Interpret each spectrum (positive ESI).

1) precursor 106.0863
strong (>30%): 106.0861 [C4H12NO2+ precursor] 88.0756 [C4H10NO+ (loss of H2O)] 70.0651 [C4H8N+ (loss of 2 H2O)]
medium (5-30%): 60.0444 [C2H6NO+ (loss of C2H6O)]
Diethanolamine, OCCNCCO; C4H11NO2, [M+H]+. No standard was run. (p = 0.92). Eluted at 823 s.
Chance of each structure for C4H11NO2 [M+H]+: Diethanolamine, OCCNCCO 0.92; not listed 0.08

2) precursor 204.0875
strong (>30%): 204.0871 [C9H18NS2+ precursor] 55.0545 [C4H7+] 89.0419 [C4H9S+] 128.1434 [C8H18N+ (loss of CS2)]
medium (5-30%): 130.0687 [C6H12NS+ (loss of C3H6S)] 72.0809 [C4H10N+] 86.0962 [C5H12N+] 148.0251 [C5H10NS2+ (loss of C4H8)] 57.0701 [C4H9+] 118.0682 [C5H12NS+ (loss of C4H6S)] 88.0218 [C3H6NS+] 158.9633 96.9627 140.9521
weak (<5%): 116.0528 [C5H10NS+ (loss of C4H8S)] 162.0394 190.9955 59.9904 [CH2NS+] 84.9592 114.0370 [C5H8NS+ (loss of C4H10S)] 87.0261 [C4H7S+]
Composition C9H18NS2+; not identified further. (p = 0.94). Eluted at 826 s.

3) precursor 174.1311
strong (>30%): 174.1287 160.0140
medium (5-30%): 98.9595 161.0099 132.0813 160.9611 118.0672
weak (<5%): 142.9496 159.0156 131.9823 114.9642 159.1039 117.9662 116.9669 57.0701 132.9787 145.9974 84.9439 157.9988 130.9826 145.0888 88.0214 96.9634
No confident match or formula. Eluted at 827 s.

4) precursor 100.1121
strong (>30%): 83.0854 [C6H11+ (loss of NH3)] 100.1117 [C6H14N+ precursor] 55.0544 [C4H7+ (loss of C2H7N)]
medium (5-30%): 70.0652 [C4H8N+ (loss of C2H6)] 72.0807 [C4H10N+ (loss of C2H4)] 86.9920 72.0442 59.0496
weak (<5%): 56.0494 [C3H6N+ (loss of C3H8)]
Composition C6H14N+; not identified further. Likely class: Organonitrogen compounds. (p = 1.00). Eluted at 827 s.

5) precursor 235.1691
strong (>30%): 235.1691 [C15H23O2+ precursor]
medium (5-30%): 179.1065 [C11H15O2+ (loss of C4H8)] 172.1153 57.0701 [C4H9+] 116.0528
weak (<5%): 204.0868 128.1436 59.9904 89.0421 123.0443 [C7H7O2+] 55.0545 [C4H7+]
Composition C15H23O2+; not identified further. May be an in-source fragment. (p = 0.96). Eluted at 827 s.

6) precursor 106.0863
strong (>30%): 106.0862 [C4H12NO2+ precursor] 88.0756 [C4H10NO+ (loss of H2O)] 70.0651 [C4H8N+ (loss of 2 H2O)]
medium (5-30%): 60.0444 [C2H6NO+ (loss of C2H6O)] 79.0541
Diethanolamine, OCCNCCO; C4H11NO2, [M+H]+. No standard was run. Likely class: Organonitrogen compounds. (p = 0.92). Eluted at 829 s.
Chance of each structure for C4H11NO2 [M+H]+: Diethanolamine, OCCNCCO 0.92; not listed 0.08

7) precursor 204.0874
strong (>30%): 204.0873 [C9H18NS2+ precursor] 55.0544 [C4H7+] 89.0418 [C4H9S+]
medium (5-30%): 128.1432 [C8H18N+ (loss of CS2)] 130.0683 [C6H12NS+ (loss of C3H6S)] 72.0807 [C4H10N+] 86.0964 [C5H12N+] 148.0251 [C5H10NS2+ (loss of C4H8)] 57.0700 [C4H9+] 88.0214 [C3H6NS+] 118.0684 [C5H12NS+ (loss of C4H6S)] 96.9626 158.9629 140.9516
weak (<5%): 162.0399 [C6H12NS2+ (loss of C3H6)] 116.0526 [C5H10NS+ (loss of C4H8S)] 190.9955 87.0260 [C4H7S+] 148.0795 114.0374 [C5H8NS+ (loss of C4H10S)] 84.9595 59.9902 [CH2NS+]
Composition C9H18NS2+; not identified further. (p = 0.94). Eluted at 830 s.

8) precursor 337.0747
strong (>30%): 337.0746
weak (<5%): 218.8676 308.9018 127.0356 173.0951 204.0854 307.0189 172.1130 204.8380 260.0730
Unassigned. Eluted at 832 s.

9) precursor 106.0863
strong (>30%): 106.0861 [C4H12NO2+ precursor] 88.0756 [C4H10NO+ (loss of H2O)] 70.0651 [C4H8N+ (loss of 2 H2O)]
medium (5-30%): 60.0445 [C2H6NO+ (loss of C2H6O)]
Diethanolamine, OCCNCCO; C4H11NO2, [M+H]+. No standard was run. Likely class: Organonitrogen compounds. (p = 0.92). Eluted at 833 s.
Chance of each structure for C4H11NO2 [M+H]+: Diethanolamine, OCCNCCO 0.92; not listed 0.08

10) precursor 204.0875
strong (>30%): 204.0874 [C9H18NS2+ precursor] 55.0545 [C4H7+] 89.0419 [C4H9S+] 128.1434 [C8H18N+ (loss of CS2)]
medium (5-30%): 72.0807 [C4H10N+] 130.0686 [C6H12NS+ (loss of C3H6S)] 86.0964 [C5H12N+] 148.0242 [C5H10NS2+ (loss of C4H8)] 57.0702 [C4H9+] 158.9629 96.9626 88.0216 [C3H6NS+] 140.9519 118.0680 [C5H12NS+ (loss of C4H6S)]
weak (<5%): 190.9958 162.0398 [C6H12NS2+ (loss of C3H6)] 116.0528 [C5H10NS+ (loss of C4H8S)] 114.0370 [C5H8NS+ (loss of C4H10S)] 84.9593 87.0261 [C4H7S+] 148.0785 59.9902 [CH2NS+]
Composition C9H18NS2+; not identified further. (p = 0.94). Eluted at 835 s.

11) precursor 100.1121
strong (>30%): 83.0854 [C6H11+ (loss of NH3)] 55.0544 [C4H7+ (loss of C2H7N)] 100.1117 [C6H14N+ precursor]
medium (5-30%): 70.0652 [C4H8N+ (loss of C2H6)] 59.0490 72.0808 [C4H10N+ (loss of C2H4)]
Composition C6H14N+; not identified further. Likely class: Organonitrogen compounds. (p = 1.00). Eluted at 836 s.

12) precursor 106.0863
strong (>30%): 106.0862 [C4H12NO2+ precursor] 88.0756 [C4H10NO+ (loss of H2O)] 70.0651 [C4H8N+ (loss of 2 H2O)]
medium (5-30%): 60.0443 [C2H6NO+ (loss of C2H6O)]
Composition C4H12NO2+; not identified further. Likely class: Organonitrogen compounds. May be an in-source fragment. (p = 1.00). Eluted at 838 s.

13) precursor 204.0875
strong (>30%): 204.0871 [C9H18NS2+ precursor] 55.0544 [C4H7+] 89.0418 [C4H9S+] 128.1432 [C8H18N+ (loss of CS2)]
medium (5-30%): 72.0807 [C4H10N+] 130.0686 [C6H12NS+ (loss of C3H6S)] 158.9630 96.9624 86.0963 [C5H12N+] 57.0700 [C4H9+] 118.0682 [C5H12NS+ (loss of C4H6S)] 148.0245 [C5H10NS2+ (loss of C4H8)] 140.9524 88.0213 [C3H6NS+] 190.9947
weak (<5%): 116.0527 [C5H10NS+ (loss of C4H8S)] 162.0399 [C6H12NS2+ (loss of C3H6)] 84.9594 148.0788 172.9798 87.0258 [C4H7S+] 175.9614 114.0363 [C5H8NS+ (loss of C4H10S)] 90.9764 59.9902 [CH2NS+]
Composition C9H18NS2+; not identified further. (p = 0.94). Eluted at 839 s.

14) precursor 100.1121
strong (>30%): 83.0855 [C6H11+ (loss of NH3)] 100.1120 [C6H14N+ precursor] 55.0544 [C4H7+ (loss of C2H7N)]
medium (5-30%): 59.0495 70.0651 [C4H8N+ (loss of C2H6)] 72.0808 [C4H10N+ (loss of C2H4)] 83.0491 86.9926 72.0439
weak (<5%): 56.0494 [C3H6N+ (loss of C3H8)] 58.0653 [C3H8N+ (loss of C3H6)]
Composition C6H14N+; not identified further. Likely class: Organonitrogen compounds. (p = 1.00). Eluted at 842 s.

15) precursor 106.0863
strong (>30%): 106.0862 [C4H12NO2+ precursor] 88.0756 [C4H10NO+ (loss of H2O)] 70.0651 [C4H8N+ (loss of 2 H2O)]
medium (5-30%): 60.0445 [C2H6NO+ (loss of C2H6O)]
Diethanolamine, OCCNCCO; C4H11NO2, [M+H]+. No standard was run. Likely class: Organonitrogen compounds. (p = 0.92). Eluted at 842 s.
Chance of each structure for C4H11NO2 [M+H]+: Diethanolamine, OCCNCCO 0.92; not listed 0.08

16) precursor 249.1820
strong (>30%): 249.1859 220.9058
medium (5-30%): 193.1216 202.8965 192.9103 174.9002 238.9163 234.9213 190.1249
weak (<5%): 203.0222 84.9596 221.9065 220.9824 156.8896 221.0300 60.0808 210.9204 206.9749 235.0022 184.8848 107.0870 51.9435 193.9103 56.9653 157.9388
No annotation. Eluted at 844 s.

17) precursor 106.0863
strong (>30%): 106.0862 [C4H12NO2+ precursor] 88.0756 [C4H10NO+ (loss of H2O)] 70.0652 [C4H8N+ (loss of 2 H2O)]
medium (5-30%): 60.0444 [C2H6NO+ (loss of C2H6O)]
Composition C4H12NO2+; not identified further. Likely class: Organonitrogen compounds. (p = 1.00). Eluted at 847 s.

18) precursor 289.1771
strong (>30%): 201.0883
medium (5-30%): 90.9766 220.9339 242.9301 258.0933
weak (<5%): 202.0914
No confident match or formula. Eluted at 848 s.

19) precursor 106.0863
strong (>30%): 106.0861 [C4H12NO2+ precursor] 88.0755 [C4H10NO+ (loss of H2O)] 70.0650 [C4H8N+ (loss of 2 H2O)]
medium (5-30%): 60.0444 [C2H6NO+ (loss of C2H6O)]
Composition C4H12NO2+; not identified further. (p = 1.00). Eluted at 853 s.

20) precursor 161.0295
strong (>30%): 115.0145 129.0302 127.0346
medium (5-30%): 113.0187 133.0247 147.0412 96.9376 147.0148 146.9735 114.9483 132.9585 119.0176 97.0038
No annotation. Eluted at 859 s.

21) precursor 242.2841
strong (>30%): 242.2840 [C16H36N+ precursor]
medium (5-30%): 57.0701 [C4H9+] 71.0855 [C5H11+] 85.1011 [C6H13+]
weak (<5%): 183.9122
Composition C16H36N+; not identified further. Likely class: Organonitrogen compounds. (p = 1.00). Eluted at 860 s.

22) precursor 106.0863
strong (>30%): 106.0862 [C4H12NO2+ precursor] 88.0756 [C4H10NO+ (loss of H2O)] 70.0651 [C4H8N+ (loss of 2 H2O)]
medium (5-30%): 60.0447 [C2H6NO+ (loss of C2H6O)]
Composition C4H12NO2+; not identified further. Likely class: Organonitrogen compounds. (p = 1.00). Eluted at 860 s.

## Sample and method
Sample origin: Mus musculus
MS platform: Q Exactive HF
Sample: material: pancreatic islets
Study: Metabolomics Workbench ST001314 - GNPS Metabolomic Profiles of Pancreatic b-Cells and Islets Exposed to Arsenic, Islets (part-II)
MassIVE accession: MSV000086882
